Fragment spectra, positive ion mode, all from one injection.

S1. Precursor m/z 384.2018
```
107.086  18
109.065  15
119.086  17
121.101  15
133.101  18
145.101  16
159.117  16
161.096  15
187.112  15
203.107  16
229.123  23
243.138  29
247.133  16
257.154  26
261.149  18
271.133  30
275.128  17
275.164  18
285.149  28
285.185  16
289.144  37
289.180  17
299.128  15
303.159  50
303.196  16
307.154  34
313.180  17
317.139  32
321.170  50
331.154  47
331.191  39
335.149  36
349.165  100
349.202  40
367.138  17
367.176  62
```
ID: Likely formula C19H26O7 ([M+NH4]+, ion C19H30NO7+). Estimated probability 0.97. Eluted at 7.1 min.
Assigned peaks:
- 367.176 C19H27O7+
- 349.165 C19H25O6+
- 335.149 C18H23O6+
- 331.154 C19H23O5+
- 321.170 C18H25O5+
- 317.139 C18H21O5+
- 307.154 C17H23O5+
- 303.159 C18H23O4+
- 299.128 C18H19O4+
- 289.180 C18H25O3+
- 289.144 C17H21O4+
- 285.149 C18H21O3+
- 275.164 C17H23O3+
- 275.128 C16H19O4+
- 271.133 C17H19O3+
- 261.149 C16H21O3+
- 257.154 C17H21O2+
- 247.133 C15H19O3+
- 243.138 C16H19O2+
- 203.107 C13H15O2+
- 187.112 C13H15O+
- 161.096 C11H13O+
- 159.117 C12H15+
- 145.101 C11H13+
- 133.101 C10H13+
- 121.101 C9H13+
- 119.086 C9H11+
- 109.065 C7H9O+
- 107.086 C8H11+

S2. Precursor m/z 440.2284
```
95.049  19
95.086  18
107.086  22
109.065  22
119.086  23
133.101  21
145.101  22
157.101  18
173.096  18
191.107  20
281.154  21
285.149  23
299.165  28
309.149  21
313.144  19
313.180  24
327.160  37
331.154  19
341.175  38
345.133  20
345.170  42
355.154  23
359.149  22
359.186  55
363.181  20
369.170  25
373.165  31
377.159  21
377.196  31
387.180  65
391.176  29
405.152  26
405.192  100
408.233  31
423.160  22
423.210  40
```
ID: Likely formula C22H30O8 ([M+NH4]+, ion C22H34NO8+). Estimated probability 0.97. Eluted at 7.1 min.
Assigned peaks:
- 405.192 C22H29O7+
- 391.176 C21H27O7+
- 387.180 C22H27O6+
- 377.196 C21H29O6+
- 377.159 C20H25O7+
- 373.165 C21H25O6+
- 369.170 C22H25O5+
- 363.181 C20H27O6+
- 359.186 C21H27O5+
- 359.149 C20H23O6+
- 355.154 C21H23O5+
- 345.170 C20H25O5+
- 345.133 C19H21O6+
- 341.175 C21H25O4+
- 331.154 C19H23O5+
- 327.160 C20H23O4+
- 313.180 C20H25O3+
- 313.144 C19H21O4+
- 309.149 C20H21O3+
- 299.165 C19H23O3+
- 281.154 C19H21O2+
- 191.107 C12H15O2+
- 173.096 C12H13O+
- 157.101 C12H13+
- 145.101 C11H13+
- 133.101 C10H13+
- 119.086 C9H11+
- 109.065 C7H9O+
- 107.086 C8H11+
- 95.086 C7H11+
- 95.049 C6H7O+

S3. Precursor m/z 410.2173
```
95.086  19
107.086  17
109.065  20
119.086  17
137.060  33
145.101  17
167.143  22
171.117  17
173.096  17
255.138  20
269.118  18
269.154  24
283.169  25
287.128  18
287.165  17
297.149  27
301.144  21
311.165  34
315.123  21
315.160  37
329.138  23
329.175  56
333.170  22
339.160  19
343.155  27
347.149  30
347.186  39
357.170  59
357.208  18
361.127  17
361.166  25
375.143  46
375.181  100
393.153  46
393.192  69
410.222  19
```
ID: Likely formula C21H28O7 ([M+NH4]+, ion C21H32NO7+). Estimated probability 0.98. Eluted at 7.1 min.
Assigned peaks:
- 410.222 C21H32NO7+ (precursor)
- 375.181 C21H27O6+
- 361.166 C20H25O6+
- 357.170 C21H25O5+
- 347.186 C20H27O5+
- 347.149 C19H23O6+
- 343.155 C20H23O5+
- 339.160 C21H23O4+
- 333.170 C19H25O5+
- 329.175 C20H25O4+
- 329.138 C19H21O5+
- 315.160 C19H23O4+
- 315.123 C18H19O5+
- 311.165 C20H23O3+
- 301.144 C18H21O4+
- 297.149 C19H21O3+
- 287.165 C18H23O3+
- 283.169 C19H23O2+
- 269.154 C18H21O2+
- 173.096 C12H13O+
- 171.117 C13H15+
- 167.143 C11H19O+
- 145.101 C11H13+
- 137.060 C8H9O2+
- 119.086 C9H11+
- 109.065 C7H9O+
- 107.086 C8H11+
- 95.086 C7H11+

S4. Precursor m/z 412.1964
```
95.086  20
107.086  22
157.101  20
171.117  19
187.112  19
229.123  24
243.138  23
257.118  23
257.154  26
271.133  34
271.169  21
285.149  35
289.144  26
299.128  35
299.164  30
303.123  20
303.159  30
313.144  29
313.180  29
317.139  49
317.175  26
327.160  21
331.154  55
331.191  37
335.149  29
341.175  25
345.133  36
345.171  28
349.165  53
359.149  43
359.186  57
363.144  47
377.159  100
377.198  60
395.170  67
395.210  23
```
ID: Likely formula C20H26O8 ([M+NH4]+, ion C20H30NO8+). Estimated probability 0.99. Eluted at 7.0 min.
Assigned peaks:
- 395.170 C20H27O8+
- 377.159 C20H25O7+
- 363.144 C19H23O7+
- 359.149 C20H23O6+
- 349.165 C19H25O6+
- 345.133 C19H21O6+
- 335.149 C18H23O6+
- 331.154 C19H23O5+
- 317.175 C19H25O4+
- 317.139 C18H21O5+
- 313.144 C19H21O4+
- 303.159 C18H23O4+
- 303.123 C17H19O5+
- 299.164 C19H23O3+
- 299.128 C18H19O4+
- 289.144 C17H21O4+
- 285.149 C18H21O3+
- 271.169 C18H23O2+
- 271.133 C17H19O3+
- 257.154 C17H21O2+
- 243.138 C16H19O2+
- 229.123 C15H17O2+
- 187.112 C13H15O+
- 171.117 C13H15+
- 157.101 C12H13+
- 107.086 C8H11+
- 95.086 C7H11+

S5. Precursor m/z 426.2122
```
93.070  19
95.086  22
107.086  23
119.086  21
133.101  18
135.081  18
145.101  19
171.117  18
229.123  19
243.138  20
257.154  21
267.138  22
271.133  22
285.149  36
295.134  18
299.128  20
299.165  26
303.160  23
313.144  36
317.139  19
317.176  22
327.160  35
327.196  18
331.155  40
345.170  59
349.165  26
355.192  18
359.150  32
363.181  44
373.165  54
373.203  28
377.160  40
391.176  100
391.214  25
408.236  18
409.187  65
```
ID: Likely formula C21H28O8 ([M+NH4]+, ion C21H32NO8+). Estimated probability 0.98. Eluted at 7.0 min.
Assigned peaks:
- 409.187 C21H29O8+
- 391.176 C21H27O7+
- 377.160 C20H25O7+
- 373.165 C21H25O6+
- 363.181 C20H27O6+
- 359.150 C20H23O6+
- 349.165 C19H25O6+
- 345.170 C20H25O5+
- 331.155 C19H23O5+
- 327.160 C20H23O4+
- 317.176 C19H25O4+
- 317.139 C18H21O5+
- 313.144 C19H21O4+
- 303.160 C18H23O4+
- 299.165 C19H23O3+
- 299.128 C18H19O4+
- 295.134 C19H19O3+
- 285.149 C18H21O3+
- 267.138 C18H19O2+
- 257.154 C17H21O2+
- 243.138 C16H19O2+
- 229.123 C15H17O2+
- 171.117 C13H15+
- 145.101 C11H13+
- 135.081 C9H11O+
- 133.101 C10H13+
- 119.086 C9H11+
- 107.086 C8H11+
- 95.086 C7H11+
- 93.070 C7H9+

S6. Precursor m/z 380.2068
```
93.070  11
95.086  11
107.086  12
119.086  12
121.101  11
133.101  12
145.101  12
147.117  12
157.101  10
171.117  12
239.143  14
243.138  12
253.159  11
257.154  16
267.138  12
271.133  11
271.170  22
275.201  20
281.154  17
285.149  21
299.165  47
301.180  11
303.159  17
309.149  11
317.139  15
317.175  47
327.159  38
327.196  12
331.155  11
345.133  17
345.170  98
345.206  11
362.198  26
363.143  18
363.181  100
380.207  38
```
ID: The ion is C20H30NO6+. Estimated probability 1.00. Eluted at 7.2 min.
Assigned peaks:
- 380.207 C20H30NO6+ (precursor)
- 363.181 C20H27O6+
- 345.170 C20H25O5+
- 331.155 C19H23O5+
- 327.159 C20H23O4+
- 317.175 C19H25O4+
- 317.139 C18H21O5+
- 309.149 C20H21O3+
- 303.159 C18H23O4+
- 301.180 C19H25O3+
- 299.165 C19H23O3+
- 285.149 C18H21O3+
- 281.154 C19H21O2+
- 275.201 C18H27O2+
- 271.170 C18H23O2+
- 271.133 C17H19O3+
- 267.138 C18H19O2+
- 257.154 C17H21O2+
- 253.159 C18H21O+
- 243.138 C16H19O2+
- 239.143 C17H19O+
- 171.117 C13H15+
- 157.101 C12H13+
- 147.117 C11H15+
- 145.101 C11H13+
- 133.101 C10H13+
- 121.101 C9H13+
- 119.086 C9H11+
- 107.086 C8H11+
- 95.086 C7H11+
- 93.070 C7H9+

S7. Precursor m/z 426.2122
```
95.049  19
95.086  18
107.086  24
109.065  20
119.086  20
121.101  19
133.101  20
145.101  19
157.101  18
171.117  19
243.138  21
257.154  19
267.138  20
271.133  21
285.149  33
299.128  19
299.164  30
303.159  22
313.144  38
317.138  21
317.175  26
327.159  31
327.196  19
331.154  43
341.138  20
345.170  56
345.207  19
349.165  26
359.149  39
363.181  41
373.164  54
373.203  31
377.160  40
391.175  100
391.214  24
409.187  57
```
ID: Likely formula C21H28O8 ([M+NH4]+, ion C21H32NO8+). Estimated probability 0.99. Eluted at 7.1 min.
Assigned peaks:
- 409.187 C21H29O8+
- 391.175 C21H27O7+
- 377.160 C20H25O7+
- 373.164 C21H25O6+
- 363.181 C20H27O6+
- 359.149 C20H23O6+
- 349.165 C19H25O6+
- 345.170 C20H25O5+
- 341.138 C20H21O5+
- 331.154 C19H23O5+
- 327.159 C20H23O4+
- 317.175 C19H25O4+
- 317.138 C18H21O5+
- 313.144 C19H21O4+
- 303.159 C18H23O4+
- 299.164 C19H23O3+
- 299.128 C18H19O4+
- 285.149 C18H21O3+
- 267.138 C18H19O2+
- 257.154 C17H21O2+
- 243.138 C16H19O2+
- 171.117 C13H15+
- 157.101 C12H13+
- 145.101 C11H13+
- 133.101 C10H13+
- 121.101 C9H13+
- 119.086 C9H11+
- 109.065 C7H9O+
- 107.086 C8H11+
- 95.086 C7H11+
- 95.049 C6H7O+

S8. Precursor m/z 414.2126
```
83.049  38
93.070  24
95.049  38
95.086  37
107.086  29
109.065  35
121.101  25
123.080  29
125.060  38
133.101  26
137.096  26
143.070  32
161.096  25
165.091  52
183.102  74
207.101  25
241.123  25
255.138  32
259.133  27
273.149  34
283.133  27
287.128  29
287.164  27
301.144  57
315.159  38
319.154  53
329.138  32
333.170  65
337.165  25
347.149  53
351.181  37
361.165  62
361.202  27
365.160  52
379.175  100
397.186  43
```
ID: Likely formula C20H28O8 ([M+NH4]+, ion C20H32NO8+). Estimated probability 1.00. Eluted at 7.1 min.
Assigned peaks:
- 397.186 C20H29O8+
- 379.175 C20H27O7+
- 365.160 C19H25O7+
- 361.165 C20H25O6+
- 351.181 C19H27O6+
- 347.149 C19H23O6+
- 337.165 C18H25O6+
- 333.170 C19H25O5+
- 329.138 C19H21O5+
- 319.154 C18H23O5+
- 315.159 C19H23O4+
- 301.144 C18H21O4+
- 287.164 C18H23O3+
- 287.128 C17H19O4+
- 283.133 C18H19O3+
- 273.149 C17H21O3+
- 255.138 C17H19O2+
- 207.101 C12H15O3+
- 183.102 C10H15O3+
- 165.091 C10H13O2+
- 161.096 C11H13O+
- 143.070 C7H11O3+
- 137.096 C9H13O+
- 133.101 C10H13+
- 125.060 C7H9O2+
- 123.080 C8H11O+
- 121.101 C9H13+
- 109.065 C7H9O+
- 107.086 C8H11+
- 95.086 C7H11+
- 95.049 C6H7O+
- 93.070 C7H9+
- 83.049 C5H7O+

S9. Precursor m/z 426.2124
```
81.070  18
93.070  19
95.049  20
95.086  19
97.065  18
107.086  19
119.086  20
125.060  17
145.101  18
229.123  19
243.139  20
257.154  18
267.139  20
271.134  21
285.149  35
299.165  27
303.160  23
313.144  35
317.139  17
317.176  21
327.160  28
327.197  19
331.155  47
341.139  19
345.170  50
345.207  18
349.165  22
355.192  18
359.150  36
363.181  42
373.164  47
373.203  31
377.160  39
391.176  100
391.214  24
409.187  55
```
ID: Likely formula C21H28O8 ([M+NH4]+, ion C21H32NO8+). Estimated probability 0.98. Eluted at 7.2 min.
Assigned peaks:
- 409.187 C21H29O8+
- 391.176 C21H27O7+
- 377.160 C20H25O7+
- 373.164 C21H25O6+
- 363.181 C20H27O6+
- 359.150 C20H23O6+
- 349.165 C19H25O6+
- 345.170 C20H25O5+
- 341.139 C20H21O5+
- 331.155 C19H23O5+
- 327.160 C20H23O4+
- 317.176 C19H25O4+
- 317.139 C18H21O5+
- 313.144 C19H21O4+
- 303.160 C18H23O4+
- 299.165 C19H23O3+
- 285.149 C18H21O3+
- 267.139 C18H19O2+
- 257.154 C17H21O2+
- 243.139 C16H19O2+
- 229.123 C15H17O2+
- 145.101 C11H13+
- 125.060 C7H9O2+
- 119.086 C9H11+
- 107.086 C8H11+
- 97.065 C6H9O+
- 95.086 C7H11+
- 95.049 C6H7O+
- 93.070 C7H9+
- 81.070 C6H9+

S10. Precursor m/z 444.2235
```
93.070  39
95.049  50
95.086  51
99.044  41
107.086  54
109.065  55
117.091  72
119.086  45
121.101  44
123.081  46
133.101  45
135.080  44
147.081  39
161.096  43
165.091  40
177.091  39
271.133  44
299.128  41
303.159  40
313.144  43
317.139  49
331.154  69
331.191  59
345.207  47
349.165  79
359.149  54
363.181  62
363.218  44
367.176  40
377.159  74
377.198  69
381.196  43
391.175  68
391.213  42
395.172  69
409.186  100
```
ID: Likely formula C21H30O9 ([M+NH4]+, ion C21H34NO9+). Estimated probability 0.97. Eluted at 7.1 min.
Assigned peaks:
- 409.186 C21H29O8+
- 391.175 C21H27O7+
- 377.159 C20H25O7+
- 367.176 C19H27O7+
- 363.181 C20H27O6+
- 359.149 C20H23O6+
- 349.165 C19H25O6+
- 331.191 C20H27O4+
- 331.154 C19H23O5+
- 317.139 C18H21O5+
- 313.144 C19H21O4+
- 303.159 C18H23O4+
- 299.128 C18H19O4+
- 177.091 C11H13O2+
- 165.091 C10H13O2+
- 161.096 C11H13O+
- 147.081 C10H11O+
- 135.080 C9H11O+
- 133.101 C10H13+
- 123.081 C8H11O+
- 121.101 C9H13+
- 119.086 C9H11+
- 117.091 C6H13O2+
- 109.065 C7H9O+
- 107.086 C8H11+
- 99.044 C5H7O2+
- 95.086 C7H11+
- 95.049 C6H7O+
- 93.070 C7H9+

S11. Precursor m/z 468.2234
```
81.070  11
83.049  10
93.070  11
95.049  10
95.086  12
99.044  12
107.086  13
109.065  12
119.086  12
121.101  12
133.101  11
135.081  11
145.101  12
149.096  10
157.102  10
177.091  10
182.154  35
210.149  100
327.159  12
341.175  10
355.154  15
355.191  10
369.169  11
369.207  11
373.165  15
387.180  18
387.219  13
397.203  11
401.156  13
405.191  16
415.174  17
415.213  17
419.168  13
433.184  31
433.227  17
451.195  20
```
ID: The ion is C23H34NO9+. Estimated probability 0.99. Eluted at 7.2 min.
Assigned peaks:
- 451.195 C23H31O9+
- 405.191 C22H29O7+
- 387.180 C22H27O6+
- 373.165 C21H25O6+
- 355.191 C22H27O4+
- 355.154 C21H23O5+
- 341.175 C21H25O4+
- 327.159 C20H23O4+
- 210.149 C12H20NO2+
- 182.154 C11H20NO+
- 177.091 C11H13O2+
- 157.102 C12H13+
- 149.096 C10H13O+
- 145.101 C11H13+
- 135.081 C9H11O+
- 133.101 C10H13+
- 121.101 C9H13+
- 119.086 C9H11+
- 109.065 C7H9O+
- 107.086 C8H11+
- 99.044 C5H7O2+
- 95.086 C7H11+
- 95.049 C6H7O+
- 93.070 C7H9+
- 83.049 C5H7O+
- 81.070 C6H9+

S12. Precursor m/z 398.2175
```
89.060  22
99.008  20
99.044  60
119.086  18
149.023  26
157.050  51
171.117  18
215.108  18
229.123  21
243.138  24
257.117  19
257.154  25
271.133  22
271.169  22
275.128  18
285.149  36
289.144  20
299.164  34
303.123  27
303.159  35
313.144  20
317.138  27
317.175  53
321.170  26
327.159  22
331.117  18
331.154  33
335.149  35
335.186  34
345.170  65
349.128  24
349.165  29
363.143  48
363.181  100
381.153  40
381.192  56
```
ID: Likely formula C20H28O7 ([M+NH4]+, ion C20H32NO7+). Estimated probability 0.97. Eluted at 7.0 min.
Assigned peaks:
- 381.192 C20H29O7+
- 363.181 C20H27O6+
- 349.165 C19H25O6+
- 345.170 C20H25O5+
- 335.186 C19H27O5+
- 335.149 C18H23O6+
- 331.154 C19H23O5+
- 327.159 C20H23O4+
- 321.170 C18H25O5+
- 317.175 C19H25O4+
- 317.138 C18H21O5+
- 313.144 C19H21O4+
- 303.159 C18H23O4+
- 303.123 C17H19O5+
- 299.164 C19H23O3+
- 289.144 C17H21O4+
- 285.149 C18H21O3+
- 271.169 C18H23O2+
- 271.133 C17H19O3+
- 257.154 C17H21O2+
- 215.108 C14H15O2+
- 171.117 C13H15+
- 157.050 C7H9O4+
- 149.023 C8H5O3+
- 119.086 C9H11+
- 99.044 C5H7O2+
- 99.008 C4H3O3+
- 89.060 C4H9O2+

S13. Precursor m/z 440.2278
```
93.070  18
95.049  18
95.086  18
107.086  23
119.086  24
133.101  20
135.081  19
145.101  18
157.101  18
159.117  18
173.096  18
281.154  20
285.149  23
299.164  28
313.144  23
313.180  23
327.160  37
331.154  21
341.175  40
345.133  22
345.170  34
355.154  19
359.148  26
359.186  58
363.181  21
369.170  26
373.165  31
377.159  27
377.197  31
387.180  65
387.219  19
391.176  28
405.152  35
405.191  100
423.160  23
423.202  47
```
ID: Likely formula C22H30O8 ([M+NH4]+, ion C22H34NO8+). Estimated probability 0.96. Eluted at 7.0 min.
Assigned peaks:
- 423.202 C22H31O8+
- 405.191 C22H29O7+
- 391.176 C21H27O7+
- 387.180 C22H27O6+
- 377.197 C21H29O6+
- 377.159 C20H25O7+
- 373.165 C21H25O6+
- 369.170 C22H25O5+
- 363.181 C20H27O6+
- 359.186 C21H27O5+
- 359.148 C20H23O6+
- 355.154 C21H23O5+
- 345.170 C20H25O5+
- 345.133 C19H21O6+
- 341.175 C21H25O4+
- 331.154 C19H23O5+
- 327.160 C20H23O4+
- 313.180 C20H25O3+
- 313.144 C19H21O4+
- 299.164 C19H23O3+
- 281.154 C19H21O2+
- 173.096 C12H13O+
- 159.117 C12H15+
- 157.101 C12H13+
- 145.101 C11H13+
- 135.081 C9H11O+
- 133.101 C10H13+
- 119.086 C9H11+
- 107.086 C8H11+
- 95.086 C7H11+
- 95.049 C6H7O+
- 93.070 C7H9+

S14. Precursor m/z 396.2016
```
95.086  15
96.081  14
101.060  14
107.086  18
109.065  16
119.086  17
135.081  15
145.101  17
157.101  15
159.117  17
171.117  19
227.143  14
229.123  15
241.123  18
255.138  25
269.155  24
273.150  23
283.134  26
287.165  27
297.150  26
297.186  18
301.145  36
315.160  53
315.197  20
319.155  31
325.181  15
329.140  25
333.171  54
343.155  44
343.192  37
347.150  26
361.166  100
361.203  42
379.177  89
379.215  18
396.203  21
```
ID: Likely formula C20H26O7 ([M+NH4]+, ion C20H30NO7+). Estimated probability 0.99. Eluted at 7.2 min.
Assigned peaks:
- 396.203 C20H30NO7+ (precursor)
- 361.166 C20H25O6+
- 343.155 C20H23O5+
- 315.160 C19H23O4+
- 287.165 C18H23O3+
- 273.150 C17H21O3+
- 269.155 C18H21O2+
- 255.138 C17H19O2+
- 229.123 C15H17O2+
- 227.143 C16H19O+
- 171.117 C13H15+
- 159.117 C12H15+
- 157.101 C12H13+
- 145.101 C11H13+
- 135.081 C9H11O+
- 119.086 C9H11+
- 109.065 C7H9O+
- 107.086 C8H11+
- 101.060 C5H9O2+
- 95.086 C7H11+

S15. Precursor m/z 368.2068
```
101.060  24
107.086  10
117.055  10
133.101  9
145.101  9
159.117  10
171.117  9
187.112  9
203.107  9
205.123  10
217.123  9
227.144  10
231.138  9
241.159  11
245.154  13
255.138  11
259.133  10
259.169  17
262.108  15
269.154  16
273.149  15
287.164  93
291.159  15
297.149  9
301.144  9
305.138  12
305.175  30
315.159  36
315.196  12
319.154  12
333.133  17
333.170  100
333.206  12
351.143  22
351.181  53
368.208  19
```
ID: Likely formula C19H26O6 ([M+NH4]+, ion C19H30NO6+). Estimated probability 0.98. Eluted at 7.1 min.
Assigned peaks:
- 368.208 C19H30NO6+ (precursor)
- 351.181 C19H27O6+
- 333.170 C19H25O5+
- 319.154 C18H23O5+
- 315.159 C19H23O4+
- 305.175 C18H25O4+
- 305.138 C17H21O5+
- 301.144 C18H21O4+
- 297.149 C19H21O3+
- 291.159 C17H23O4+
- 287.164 C18H23O3+
- 273.149 C17H21O3+
- 269.154 C18H21O2+
- 259.169 C17H23O2+
- 259.133 C16H19O3+
- 255.138 C17H19O2+
- 245.154 C16H21O2+
- 241.159 C17H21O+
- 231.138 C15H19O2+
- 227.144 C16H19O+
- 217.123 C14H17O2+
- 205.123 C13H17O2+
- 203.107 C13H15O2+
- 187.112 C13H15O+
- 171.117 C13H15+
- 159.117 C12H15+
- 145.101 C11H13+
- 133.101 C10H13+
- 117.055 C5H9O3+
- 107.086 C8H11+
- 101.060 C5H9O2+

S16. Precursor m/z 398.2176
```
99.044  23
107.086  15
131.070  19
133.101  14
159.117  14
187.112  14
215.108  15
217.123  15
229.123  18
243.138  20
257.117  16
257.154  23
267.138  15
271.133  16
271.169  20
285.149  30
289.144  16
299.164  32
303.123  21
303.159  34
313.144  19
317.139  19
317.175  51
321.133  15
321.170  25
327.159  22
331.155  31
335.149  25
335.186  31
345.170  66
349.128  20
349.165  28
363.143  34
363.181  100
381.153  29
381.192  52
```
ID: Likely formula C20H28O7 ([M+NH4]+, ion C20H32NO7+). Estimated probability 0.98. Eluted at 7.2 min.
Assigned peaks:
- 381.192 C20H29O7+
- 363.181 C20H27O6+
- 349.165 C19H25O6+
- 345.170 C20H25O5+
- 335.186 C19H27O5+
- 335.149 C18H23O6+
- 331.155 C19H23O5+
- 327.159 C20H23O4+
- 321.170 C18H25O5+
- 321.133 C17H21O6+
- 317.175 C19H25O4+
- 317.139 C18H21O5+
- 313.144 C19H21O4+
- 303.159 C18H23O4+
- 303.123 C17H19O5+
- 299.164 C19H23O3+
- 289.144 C17H21O4+
- 285.149 C18H21O3+
- 271.169 C18H23O2+
- 271.133 C17H19O3+
- 267.138 C18H19O2+
- 257.154 C17H21O2+
- 217.123 C14H17O2+
- 187.112 C13H15O+
- 159.117 C12H15+
- 133.101 C10H13+
- 131.070 C6H11O3+
- 107.086 C8H11+
- 99.044 C5H7O2+

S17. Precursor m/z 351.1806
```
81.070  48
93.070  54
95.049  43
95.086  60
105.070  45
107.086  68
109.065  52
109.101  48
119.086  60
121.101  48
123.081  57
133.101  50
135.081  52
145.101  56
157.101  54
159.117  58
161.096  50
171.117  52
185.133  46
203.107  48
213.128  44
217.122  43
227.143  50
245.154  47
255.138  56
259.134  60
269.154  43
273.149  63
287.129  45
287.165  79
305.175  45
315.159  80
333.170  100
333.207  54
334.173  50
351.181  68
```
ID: The ion is C19H27O6+. Estimated probability 1.00. Eluted at 7.1 min.
Assigned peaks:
- 351.181 C19H27O6+ (precursor)
- 333.170 C19H25O5+
- 315.159 C19H23O4+
- 305.175 C18H25O4+
- 287.165 C18H23O3+
- 287.129 C17H19O4+
- 273.149 C17H21O3+
- 269.154 C18H21O2+
- 259.134 C16H19O3+
- 255.138 C17H19O2+
- 245.154 C16H21O2+
- 227.143 C16H19O+
- 217.122 C14H17O2+
- 213.128 C15H17O+
- 203.107 C13H15O2+
- 185.133 C14H17+
- 171.117 C13H15+
- 161.096 C11H13O+
- 159.117 C12H15+
- 157.101 C12H13+
- 145.101 C11H13+
- 135.081 C9H11O+
- 133.101 C10H13+
- 123.081 C8H11O+
- 121.101 C9H13+
- 119.086 C9H11+
- 109.101 C8H13+
- 109.065 C7H9O+
- 107.086 C8H11+
- 105.070 C8H9+
- 95.086 C7H11+
- 95.049 C6H7O+
- 93.070 C7H9+
- 81.070 C6H9+

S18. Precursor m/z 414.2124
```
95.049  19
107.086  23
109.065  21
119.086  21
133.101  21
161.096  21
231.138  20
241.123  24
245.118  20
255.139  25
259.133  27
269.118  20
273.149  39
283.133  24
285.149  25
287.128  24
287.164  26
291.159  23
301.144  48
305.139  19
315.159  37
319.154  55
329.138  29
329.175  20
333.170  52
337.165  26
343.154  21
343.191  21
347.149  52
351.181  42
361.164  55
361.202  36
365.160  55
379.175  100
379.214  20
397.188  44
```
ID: Likely formula C20H28O8 ([M+NH4]+, ion C20H32NO8+). Estimated probability 0.98. Eluted at 7.2 min.
Assigned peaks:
- 379.175 C20H27O7+
- 365.160 C19H25O7+
- 361.164 C20H25O6+
- 351.181 C19H27O6+
- 347.149 C19H23O6+
- 343.154 C20H23O5+
- 337.165 C18H25O6+
- 333.170 C19H25O5+
- 329.138 C19H21O5+
- 319.154 C18H23O5+
- 315.159 C19H23O4+
- 305.139 C17H21O5+
- 301.144 C18H21O4+
- 291.159 C17H23O4+
- 287.164 C18H23O3+
- 287.128 C17H19O4+
- 285.149 C18H21O3+
- 283.133 C18H19O3+
- 273.149 C17H21O3+
- 269.118 C17H17O3+
- 255.139 C17H19O2+
- 231.138 C15H19O2+
- 161.096 C11H13O+
- 133.101 C10H13+
- 119.086 C9H11+
- 109.065 C7H9O+
- 107.086 C8H11+
- 95.049 C6H7O+

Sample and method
Source given for the study: environmental samples
MS platform: Q Exactive
Study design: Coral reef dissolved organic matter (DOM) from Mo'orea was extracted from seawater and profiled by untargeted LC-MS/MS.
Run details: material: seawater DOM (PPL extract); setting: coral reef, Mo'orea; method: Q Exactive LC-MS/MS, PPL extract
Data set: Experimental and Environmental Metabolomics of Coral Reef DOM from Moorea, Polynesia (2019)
